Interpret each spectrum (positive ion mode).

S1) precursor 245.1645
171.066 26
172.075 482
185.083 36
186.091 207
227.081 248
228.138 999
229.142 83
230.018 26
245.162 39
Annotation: Peaks explained: 228.138 C15H18NO+, 186.091 C12H12NO+, 172.075 C11H10NO+. Ion C15H21N2O+, likely [M+H]+ of C15H20N2O; structure open. Observed at 447 s.

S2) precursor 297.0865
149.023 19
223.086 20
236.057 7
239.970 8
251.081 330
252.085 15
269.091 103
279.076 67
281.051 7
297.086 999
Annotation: Fragments: 279.076 C16H11N2O3+, 269.091 C15H13N2O3+, 251.081 C15H11N2O2+, 223.086 C14H11N2O+. Composition C16H13N2O4+; not identified further. Observed at 447 s.

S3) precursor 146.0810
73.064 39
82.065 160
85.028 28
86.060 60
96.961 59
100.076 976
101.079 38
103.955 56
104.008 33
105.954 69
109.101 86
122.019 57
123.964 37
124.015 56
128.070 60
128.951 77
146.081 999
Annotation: Assigned ions: 128.070 C6H10NO2+, 100.076 C5H10NO+, 86.060 C4H8NO+, 82.065 C5H8N+. Ion C6H12NO3+, likely [M+H]+ of C6H11NO3; structure open. Class: Carboxylic acids and derivatives. Observed at 448 s.
Chance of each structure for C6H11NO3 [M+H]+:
- 0.07 CN1CC(O)CC1C(=O)O
- 0.06 O=C(O)C1CCC(O)CN1
- 0.87 not listed

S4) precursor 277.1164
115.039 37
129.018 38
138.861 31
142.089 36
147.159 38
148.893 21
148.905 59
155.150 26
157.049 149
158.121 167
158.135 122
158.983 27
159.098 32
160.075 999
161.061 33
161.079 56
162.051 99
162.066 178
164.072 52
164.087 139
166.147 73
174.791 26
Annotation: Unknown. Observed at 453 s.

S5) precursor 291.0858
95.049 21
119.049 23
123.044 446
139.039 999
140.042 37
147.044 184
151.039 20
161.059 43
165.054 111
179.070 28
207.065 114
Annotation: Fragment formulas: 147.044 C9H7O2+, 139.039 C7H7O3+, 123.044 C7H7O2+. epicatechin, C15H14O6, [M+H]+, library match (level 2). SMILES Oc1cc(O)c2c(c1)OC(c1ccc(O)c(O)c1)C(O)C2 The spectrum does not separate it from 3`,4,4`,5,7-Pentahydroxyflavan (Oc1cc(O)c2c(c1)OC(c1ccc(O)c(O)c1)CC2O). Compound class: Phenylpropanoids and polyketides > Flavonoids. Observed at 456 s.

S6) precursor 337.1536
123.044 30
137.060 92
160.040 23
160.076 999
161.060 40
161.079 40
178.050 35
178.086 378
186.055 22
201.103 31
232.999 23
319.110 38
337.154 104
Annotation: Fragments: 178.086 C10H12NO2+, 160.076 C10H10NO+, 137.060 C8H9O2+. Composition C20H21N2O3+; not identified further. Observed at 458 s.

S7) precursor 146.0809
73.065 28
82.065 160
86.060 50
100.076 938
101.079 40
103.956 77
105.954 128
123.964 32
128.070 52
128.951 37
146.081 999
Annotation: Assigned ions: 128.070 C6H10NO2+, 100.076 C5H10NO+, 86.060 C4H8NO+, 82.065 C5H8N+. Ion C6H12NO3+, likely [M+H]+ of C6H11NO3; structure open. Class: Carboxylic acids and derivatives. Observed at 459 s.
Chance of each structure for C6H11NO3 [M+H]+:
- 0.06 CN1CC(O)CC1C(=O)O
- 0.06 O=C(O)C1CCC(O)CN1
- 0.03 O=C(O)C1CC(O)CCN1
- 0.85 not listed

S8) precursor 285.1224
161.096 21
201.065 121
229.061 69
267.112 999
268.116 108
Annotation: Main product ions: 267.112 C16H15N2O2+, 229.061 C12H9N2O3+, 201.065 C11H9N2O2+. Ion C16H17N2O3+, likely [M+H]+ of C16H16N2O3; structure open. Observed at 460 s.

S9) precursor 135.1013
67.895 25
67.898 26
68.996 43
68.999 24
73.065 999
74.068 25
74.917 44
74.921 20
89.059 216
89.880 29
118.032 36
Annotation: Composition C6H15O3+; not identified further. This ion alone may not settle the call. Observed at 460 s.

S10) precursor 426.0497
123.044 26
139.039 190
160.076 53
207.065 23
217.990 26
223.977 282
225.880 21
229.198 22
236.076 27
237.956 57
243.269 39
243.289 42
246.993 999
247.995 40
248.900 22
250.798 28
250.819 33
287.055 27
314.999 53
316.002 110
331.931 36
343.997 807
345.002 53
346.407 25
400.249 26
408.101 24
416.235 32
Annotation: Unassigned. Observed at 461 s.

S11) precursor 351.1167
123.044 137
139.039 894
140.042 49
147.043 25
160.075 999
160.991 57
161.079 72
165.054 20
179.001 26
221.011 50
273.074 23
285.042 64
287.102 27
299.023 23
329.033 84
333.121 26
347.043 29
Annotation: Unassigned. Observed at 462 s.

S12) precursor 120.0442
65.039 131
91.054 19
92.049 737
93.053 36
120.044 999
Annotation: Assigned ions: 92.049 C6H6N+, 65.039 C5H5+. C7H7NO2, seen as [M+H-H2O]+; assigned to 2-Aminobenzoic acid, Nc1ccccc1C(=O)O. Observed at 463 s.
Chance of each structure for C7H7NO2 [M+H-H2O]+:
- 0.94 2-Aminobenzoic acid, Nc1ccccc1C(=O)O
- 0.06 not listed

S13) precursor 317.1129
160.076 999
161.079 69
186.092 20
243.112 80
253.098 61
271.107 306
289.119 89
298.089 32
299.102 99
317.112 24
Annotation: Fragment formulas: 271.107 C15H15N2O3+, 160.076 C10H10NO+. Best ion formula, uncertain: C16H17N2O5+. Observed at 464 s.

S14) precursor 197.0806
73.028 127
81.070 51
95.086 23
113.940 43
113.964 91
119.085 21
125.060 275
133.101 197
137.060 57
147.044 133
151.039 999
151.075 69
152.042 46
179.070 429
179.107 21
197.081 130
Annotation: Fragments: 179.070 C10H11O3+, 151.075 C9H11O2+, 151.039 C8H7O3+, 147.044 C9H7O2+, 125.060 C7H9O2+, 73.028 C3H5O2+. Composition C10H13O4+; not identified further. Class: Organooxygen compounds. Observed at 465 s.

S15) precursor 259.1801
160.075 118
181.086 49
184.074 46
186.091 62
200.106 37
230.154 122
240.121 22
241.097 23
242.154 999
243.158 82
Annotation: Fragments: 242.154 C16H20NO+, 230.154 C15H20NO+, 160.075 C10H10NO+. Ion C16H23N2O+, likely [M+H]+ of C16H22N2O; structure open. Observed at 465 s.

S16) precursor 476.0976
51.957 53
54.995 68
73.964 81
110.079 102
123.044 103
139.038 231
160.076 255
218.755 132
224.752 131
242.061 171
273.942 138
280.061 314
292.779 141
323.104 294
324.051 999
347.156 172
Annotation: Unknown. Observed at 466 s.

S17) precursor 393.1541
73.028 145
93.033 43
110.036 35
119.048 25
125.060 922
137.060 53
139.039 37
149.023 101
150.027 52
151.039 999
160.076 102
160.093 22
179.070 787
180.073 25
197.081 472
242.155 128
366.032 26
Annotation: Peaks explained: 151.039 C8H7O3+, 125.060 C7H9O2+. Composition C20H25O8+; not identified further. Class: Organooxygen compounds. Observed at 466 s.

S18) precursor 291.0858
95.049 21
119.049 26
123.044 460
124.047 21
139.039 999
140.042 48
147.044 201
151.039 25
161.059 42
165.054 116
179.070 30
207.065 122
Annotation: Main product ions: 207.065 C11H11O4+, 147.044 C9H7O2+, 139.039 C7H7O3+, 123.044 C7H7O2+. Putatively epicatechin (C15H14O6, [M+H]+): c1(O)ccc(C2Oc3cc(O)cc(O)c3CC2O)cc1O The isomer 3`,4,4`,5,7-Pentahydroxyflavan (Oc1cc(O)c2c(c1)OC(c1ccc(O)c(O)c1)CC2O) fits about as well. Observed at 467 s.

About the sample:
The study covers: Aspergillaceae sp., Meruliaceae sp.
Acquired on: Q Exactive Plus
Run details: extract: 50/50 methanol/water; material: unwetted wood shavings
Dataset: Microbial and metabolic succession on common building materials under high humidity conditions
